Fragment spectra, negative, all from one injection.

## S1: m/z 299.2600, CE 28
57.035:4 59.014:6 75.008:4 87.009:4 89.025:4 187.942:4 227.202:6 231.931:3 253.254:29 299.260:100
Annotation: Composition C18H35O3-; not identified further. (p = 1.00). It comes off at 6.1 min.
Fragment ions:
57.035: C3H5O-
59.014: C2H3O2-
75.008: C2H3O3-
87.009: C3H3O3-
89.025: C3H5O3-
227.202: C14H27O2- loss of C4H8O
253.254: C17H33O- loss of CH2O2
299.260: C18H35O3- (precursor)

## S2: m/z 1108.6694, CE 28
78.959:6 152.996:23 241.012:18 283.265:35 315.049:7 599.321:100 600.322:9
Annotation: No annotation. It comes off at 5.8 min.

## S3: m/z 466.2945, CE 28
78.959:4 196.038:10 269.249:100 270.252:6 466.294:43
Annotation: [M-H]- of LPE 17:0, C22H46NO7P (rule-based lipid annotation). It comes off at 5.9 min.
Fragment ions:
78.959: O3P-
196.038: C5H11NO5P-
269.249: C17H33O2-
466.294: C22H45NO7P- (precursor)

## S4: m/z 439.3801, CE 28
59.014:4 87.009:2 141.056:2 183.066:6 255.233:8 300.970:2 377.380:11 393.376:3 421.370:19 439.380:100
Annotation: Composition C27H51O4-; not identified further. (p = 0.99). It comes off at 6.9 min.
Fragment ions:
59.014: C2H3O2-
87.009: C3H3O3-
141.056: C7H9O3-
255.233: C16H31O2-
377.380: C26H49O- loss of CH2O3
393.376: C26H49O2- loss of CH2O2
421.370: C27H49O3- loss of H2O
439.380: C27H51O4- (precursor)

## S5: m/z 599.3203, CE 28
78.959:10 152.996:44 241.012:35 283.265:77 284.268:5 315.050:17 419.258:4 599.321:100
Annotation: LPI 18:0, C27H53O12P, [M-H]-; lysophosphatidylinositol by its class-specific fragments. Co-elutes with S2, which gives this ion as a fragment: possibly formed in the source. It comes off at 5.8 min.
Fragment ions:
78.959: O3P-
152.996: C3H6O5P-
241.012: C6H10O8P-
283.265: C18H35O2-
315.050: C9H16O10P-
419.258: C21H40O6P-
599.321: C27H52O12P- (precursor)

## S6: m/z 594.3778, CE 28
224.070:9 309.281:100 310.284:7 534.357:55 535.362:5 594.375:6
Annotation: [M+HCOO]- of LPC 20:1, C28H56NO7P (rule-based lipid annotation). It comes off at 6.3 min.
Fragment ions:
224.070: C7H15NO5P-
309.281: C20H37O2-
534.357: C27H53NO7P- loss of C2H4O2
594.375: C29H57NO9P- (precursor)

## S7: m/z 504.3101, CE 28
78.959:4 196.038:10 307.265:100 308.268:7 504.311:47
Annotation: Lipid: LPE 20:2 (C25H48NO7P, [M-H]-). It comes off at 5.7 min.
Fragment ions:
78.959: O3P-
196.038: C5H11NO5P-
307.265: C20H35O2-
504.311: C25H47NO7P- (precursor)

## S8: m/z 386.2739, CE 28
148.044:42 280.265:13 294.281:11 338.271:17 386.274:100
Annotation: Met-C16:0, CCCCCCCCCCCCCCCC(=O)NC(CCSC)C(=O)O or a close isomer (C21H41NO3S, [M-H]-). (p = 0.93). It comes off at 6.3 min.
Fragment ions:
148.044: C5H10NO2S-
280.265: C18H34NO-
294.281: C19H36NO- loss of C2H4O2S
338.271: C20H36NO3- loss of CH4S
386.274: C21H40NO3S- (precursor)
Candidates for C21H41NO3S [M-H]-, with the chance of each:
Met-C16:0, CCCCCCCCCCCCCCCC(=O)NC(CCSC)C(=O)O, p=0.93
other, p=0.07

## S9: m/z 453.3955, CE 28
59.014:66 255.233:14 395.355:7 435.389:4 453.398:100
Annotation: Composition C28H53O4-; not identified further. (p = 0.95). It comes off at 6.3 min.
Fragment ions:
59.014: C2H3O2-
255.233: C16H31O2-
395.355: C25H47O3- loss of C3H6O
453.398: C28H53O4- (precursor)

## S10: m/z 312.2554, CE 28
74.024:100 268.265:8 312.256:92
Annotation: N-palmitoylglycine, CCCCCCCCCCCCCCCC(=O)NCC(=O)O or a close isomer (C18H35NO3, [M-H]-). Likely class: Carboxylic acids and derivatives. (p = 0.94). It comes off at 5.8 min.
Fragment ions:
74.024: C2H4NO2-
268.265: C17H34NO- loss of CO2
312.256: C18H34NO3- (precursor)
Candidates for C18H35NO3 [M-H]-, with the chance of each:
N-palmitoylglycine, CCCCCCCCCCCCCCCC(=O)NCC(=O)O, p=0.94
other, p=0.06

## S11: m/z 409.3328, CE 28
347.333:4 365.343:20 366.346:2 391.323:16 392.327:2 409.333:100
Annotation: Composition C25H45O4-; not identified further. (p = 1.00). It comes off at 5.6 min.
Fragment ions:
347.333: C24H43O- loss of CH2O3
365.343: C24H45O2- loss of CO2
391.323: C25H43O3- loss of H2O
409.333: C25H45O4- (precursor)

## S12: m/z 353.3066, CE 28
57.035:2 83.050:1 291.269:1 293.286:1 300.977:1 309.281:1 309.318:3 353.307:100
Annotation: Composition C22H41O3-; not identified further. (p = 1.00). It comes off at 5.6 min.
Fragment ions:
57.035: C3H5O-
83.050: C5H7O-
291.269: C20H35O- loss of C2H6O2
293.286: C20H37O- loss of C2H4O2
309.281: C20H37O2- loss of C2H4O
309.318: C21H41O- loss of CO2
353.307: C22H41O3- (precursor)

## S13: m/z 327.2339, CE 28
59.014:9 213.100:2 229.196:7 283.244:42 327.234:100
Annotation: C22H32O2, seen as [M-H]-: FA 22:6. It comes off at 6.1 min.
Fragment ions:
59.014: C2H3O2-
229.196: C17H25- loss of C5H6O2
283.244: C21H31- loss of CO2
327.234: C22H31O2- (precursor)

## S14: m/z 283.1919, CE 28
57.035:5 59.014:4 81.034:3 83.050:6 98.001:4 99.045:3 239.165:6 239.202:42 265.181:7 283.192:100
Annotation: Likely formula C16H28O4 ([M-H]-, ion C16H27O4-). (p = 0.88). It comes off at 5.8 min.
Fragment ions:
57.035: C3H5O-
59.014: C2H3O2-
81.034: C5H5O-
83.050: C5H7O-
98.001: C4H2O3-•
99.045: C5H7O2-
239.165: C14H23O3- loss of C2H4O
239.202: C15H27O2- loss of CO2
265.181: C16H25O3- loss of H2O
283.192: C16H27O4- (precursor)

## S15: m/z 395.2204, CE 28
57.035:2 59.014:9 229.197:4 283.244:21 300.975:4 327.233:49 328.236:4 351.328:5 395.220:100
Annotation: Lipid FA 22:6 (C22H32O2, [M-H+HCOONa]-); chains and positions are not fixed. Another ion of the same compound would help confirm this. (p = 0.93). It comes off at 6.1 min.
Fragment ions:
57.035: C3H5O-
59.014: C2H3O2-
229.197: C17H25-
283.244: C21H31-
327.233: C22H31O2- loss of CHNaO2
395.220: C23H32NaO4- (precursor)

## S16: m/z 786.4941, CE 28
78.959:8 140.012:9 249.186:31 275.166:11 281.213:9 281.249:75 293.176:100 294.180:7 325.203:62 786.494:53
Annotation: Level 3: related to PE 34:3;O3, with +C2H2 (+26.0157 Da). Ion C41H73NO11P-, neutral C41H74NO11P. Reads as C2H2 more (two carbons and a double bond). The formula is firmer than the structure. It comes off at 6.8 min.
Fragment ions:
249.186: C16H25O2-
275.166: C17H23O3-
281.213: C17H29O3-
281.249: C18H33O2-
293.176: C17H25O4-
325.203: C18H29O5-
786.494: C41H73NO11P- (precursor)

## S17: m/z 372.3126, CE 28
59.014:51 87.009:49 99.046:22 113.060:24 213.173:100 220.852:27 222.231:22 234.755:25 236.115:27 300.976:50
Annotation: Composition C21H42NO4-; not identified further. (p = 0.94). It comes off at 6.9 min.
Fragment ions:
59.014: C2H3O2-
87.009: C3H3O3-
99.046: C5H7O2-
113.060: C6H9O2-

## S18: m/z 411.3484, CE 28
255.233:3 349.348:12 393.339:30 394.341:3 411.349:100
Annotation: Composition C25H47O4-; not identified further. Likely class: Fatty Acyls. (p = 1.00). It comes off at 6.3 min.
Fragment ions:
255.233: C16H31O2-
349.348: C24H45O- loss of CH2O3
393.339: C25H45O3- loss of H2O
411.349: C25H47O4- (precursor)

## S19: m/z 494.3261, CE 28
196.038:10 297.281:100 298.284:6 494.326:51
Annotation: Level 3: LPE 19:0 | C24H50NO7P | [M-H]-. The spectrum gives chain length, not branching or attachment site. It comes off at 6.8 min.
Fragment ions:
196.038: C5H11NO5P-
297.281: C19H37O2-
494.326: C24H49NO7P- (precursor)

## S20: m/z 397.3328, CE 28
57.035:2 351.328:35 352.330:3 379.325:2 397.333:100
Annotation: Composition C24H45O4-; not identified further. (p = 1.00). It comes off at 5.4 min.
Fragment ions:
57.035: C3H5O-
351.328: C23H43O2- loss of CH2O2
397.333: C24H45O4- (precursor)

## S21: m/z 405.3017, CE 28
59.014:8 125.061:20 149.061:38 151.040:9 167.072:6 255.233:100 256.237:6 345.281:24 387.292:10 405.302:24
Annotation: Composition C25H41O4-; not identified further. (p = 0.99). It comes off at 7.0 min.
Fragment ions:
59.014: C2H3O2-
125.061: C7H9O2-
149.061: C9H9O2-
151.040: C8H7O3-
167.072: C9H11O3-
255.233: C16H31O2-
345.281: C23H37O2- loss of C2H4O2
387.292: C25H39O3- loss of H2O
405.302: C25H41O4- (precursor)

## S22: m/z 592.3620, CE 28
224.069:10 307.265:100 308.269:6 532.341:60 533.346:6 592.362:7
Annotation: Fragments are those of a lysophosphatidylcholine. Mass fits LPC 20:2, C28H54NO7P, as [M+HCOO]-. It comes off at 5.6 min.
Fragment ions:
224.069: C7H15NO5P-
307.265: C20H35O2-
532.341: C27H51NO7P- loss of C2H4O2
592.362: C29H55NO9P- (precursor)

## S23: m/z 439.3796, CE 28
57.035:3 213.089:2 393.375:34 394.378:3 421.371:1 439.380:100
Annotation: Composition C27H51O4-; not identified further. (p = 1.00). It comes off at 6.3 min.
Fragment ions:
57.035: C3H5O-
393.375: C26H49O2- loss of CH2O2
421.371: C27H49O3- loss of H2O
439.380: C27H51O4- (precursor)

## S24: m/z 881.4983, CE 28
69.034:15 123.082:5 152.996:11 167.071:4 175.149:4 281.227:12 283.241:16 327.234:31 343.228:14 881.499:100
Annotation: Best ion formula, uncertain: C50H74O11P-. It comes off at 6.5 min.
Fragment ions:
69.034: C4H5O-
123.082: C8H11O-
152.996: C3H6O5P-
167.071: C9H11O3-
175.149: C13H19-
281.227: C21H29-
327.234: C22H31O2-
343.228: C22H31O3-
881.499: C50H74O11P- (precursor)

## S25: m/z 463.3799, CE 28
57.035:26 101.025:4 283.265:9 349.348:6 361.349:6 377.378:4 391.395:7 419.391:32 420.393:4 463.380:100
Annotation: Likely formula C29H52O4 ([M-H]-, ion C29H51O4-). (p = 0.86). It comes off at 6.4 min.
Fragment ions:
57.035: C3H5O-
101.025: C4H5O3-
283.265: C18H35O2-
349.348: C24H45O-
361.349: C25H45O-
377.378: C26H49O- loss of C3H2O3
391.395: C27H51O- loss of C2O3
419.391: C28H51O2- loss of CO2
463.380: C29H51O4- (precursor)
Candidates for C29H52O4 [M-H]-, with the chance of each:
3-prop-2-enoxycarbonylpentacos-4-enoic acid, C=CCOC(=O)C(C=CCCCCCCCCCCCCCCCCCCCC)CC(=O)O, p=0.18
2-(2-oxo-2-prop-2-enoxyethyl)tetracos-3-enoic acid, C=CCOC(=O)CC(C=CCCCCCCCCCCCCCCCCCCCC)C(=O)O, p=0.13
other, p=0.69

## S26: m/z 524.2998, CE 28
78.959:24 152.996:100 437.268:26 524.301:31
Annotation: C24H48NO9P, seen as [M-H]-: LPS 18:0. It comes off at 5.8 min.
Fragment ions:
78.959: O3P-
152.996: C3H6O5P-
437.268: C21H42O7P- loss of C3H5NO2
524.301: C24H47NO9P- (precursor)

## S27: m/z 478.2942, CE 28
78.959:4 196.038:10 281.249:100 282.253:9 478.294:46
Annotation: [M-H]- of LPE 18:1, C23H46NO7P (rule-based lipid annotation). The chain is known only by its carbons and double bonds. It comes off at 5.6 min.
Fragment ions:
78.959: O3P-
196.038: C5H11NO5P-
281.249: C18H33O2-
478.294: C23H45NO7P- (precursor)

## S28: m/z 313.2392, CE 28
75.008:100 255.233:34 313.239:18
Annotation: Composition C18H33O4-; not identified further. (p = 0.93). It comes off at 6.4 min.
Fragment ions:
75.008: C2H3O3-
255.233: C16H31O2- loss of C2H2O2
313.239: C18H33O4- (precursor)

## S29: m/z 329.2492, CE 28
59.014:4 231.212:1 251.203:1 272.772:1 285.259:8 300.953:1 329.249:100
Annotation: Composition C22H33O2-; not identified further. (p = 1.00). It comes off at 6.4 min.
Fragment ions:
59.014: C2H3O2-
231.212: C17H27- loss of C5H6O2
251.203: C16H27O2- loss of C6H6
285.259: C21H33- loss of CO2
329.249: C22H33O2- (precursor)

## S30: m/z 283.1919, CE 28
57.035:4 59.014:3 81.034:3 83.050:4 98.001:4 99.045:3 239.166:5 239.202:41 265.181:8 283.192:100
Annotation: Likely formula C16H28O4 ([M-H]-, ion C16H27O4-). (p = 0.89). It comes off at 6.6 min.
Fragment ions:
57.035: C3H5O-
59.014: C2H3O2-
81.034: C5H5O-
83.050: C5H7O-
99.045: C5H7O2-
239.166: C14H23O3- loss of C2H4O
239.202: C15H27O2- loss of CO2
265.181: C16H25O3- loss of H2O
283.192: C16H27O4- (precursor)

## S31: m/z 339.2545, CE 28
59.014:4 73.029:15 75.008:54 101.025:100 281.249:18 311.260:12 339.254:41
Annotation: Likely formula C20H36O4 ([M-H]-, ion C20H35O4-). (p = 0.97). It comes off at 6.5 min.
Fragment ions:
59.014: C2H3O2-
73.029: C3H5O2-
75.008: C2H3O3-
101.025: C4H5O3-
281.249: C18H33O2- loss of C2H2O2
311.260: C19H35O3- loss of CO
339.254: C20H35O4- (precursor)

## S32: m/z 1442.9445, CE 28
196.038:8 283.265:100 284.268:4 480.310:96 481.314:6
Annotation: Unassigned. It comes off at 6.4 min.

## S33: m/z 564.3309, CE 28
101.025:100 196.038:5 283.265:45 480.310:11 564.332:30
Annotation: Composition C27H51NO9P-; not identified further. (p = 1.00). It comes off at 6.4 min.
Fragment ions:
101.025: C4H5O3-
196.038: C5H11NO5P-
283.265: C18H35O2-
480.310: C23H47NO7P- loss of C4H4O2
564.332: C27H51NO9P- (precursor)

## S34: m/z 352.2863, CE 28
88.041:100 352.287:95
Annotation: Likely formula C21H39NO3 ([M-H]-, ion C21H38NO3-). (p = 0.81). It comes off at 6.2 min.
Fragment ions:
88.041: C3H6NO2-
352.287: C21H38NO3- (precursor)

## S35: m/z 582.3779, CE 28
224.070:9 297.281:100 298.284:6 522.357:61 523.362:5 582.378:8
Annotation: LPC 19:0, C27H56NO7P, [M+HCOO]-; lysophosphatidylcholine by its class-specific fragments. It comes off at 6.7 min.
Fragment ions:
224.070: C7H15NO5P-
297.281: C19H37O2-
522.357: C26H53NO7P- loss of C2H4O2
582.378: C28H57NO9P- (precursor)

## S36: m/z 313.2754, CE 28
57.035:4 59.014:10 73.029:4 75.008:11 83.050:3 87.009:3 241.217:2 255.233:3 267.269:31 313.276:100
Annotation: Composition C19H37O3-; not identified further. (p = 0.99). It comes off at 6.4 min.
Fragment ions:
57.035: C3H5O-
59.014: C2H3O2-
73.029: C3H5O2-
75.008: C2H3O3-
83.050: C5H7O-
87.009: C3H3O3-
241.217: C15H29O2- loss of C4H8O
255.233: C16H31O2- loss of C3H6O
267.269: C18H35O- loss of CH2O2
313.276: C19H37O3- (precursor)

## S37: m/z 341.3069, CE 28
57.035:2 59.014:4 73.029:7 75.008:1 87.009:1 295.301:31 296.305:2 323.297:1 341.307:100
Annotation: Composition C21H41O3-; not identified further. (p = 1.00). It comes off at 7.0 min.
Fragment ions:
57.035: C3H5O-
59.014: C2H3O2-
73.029: C3H5O2-
75.008: C2H3O3-
87.009: C3H3O3-
295.301: C20H39O- loss of CH2O2
323.297: C21H39O2- loss of H2O
341.307: C21H41O3- (precursor)

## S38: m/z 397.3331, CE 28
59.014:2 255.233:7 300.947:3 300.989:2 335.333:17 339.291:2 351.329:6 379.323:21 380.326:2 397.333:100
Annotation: Composition C24H45O4-; not identified further. (p = 1.00). It comes off at 6.0 min.
Fragment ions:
59.014: C2H3O2-
255.233: C16H31O2-
335.333: C23H43O- loss of CH2O3
339.291: C21H39O3- loss of C3H6O
351.329: C23H43O2- loss of CH2O2
379.323: C24H43O3- loss of H2O
397.333: C24H45O4- (precursor)

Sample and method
Organism: Mus musculus
Instrument: Thermo Q Exactive HF hybrid Orbitrap
Material: liver
Medium: standard chow diet
Study: Untargeted lipidomics of WT and Cyp2c44(-/-) mice liver.
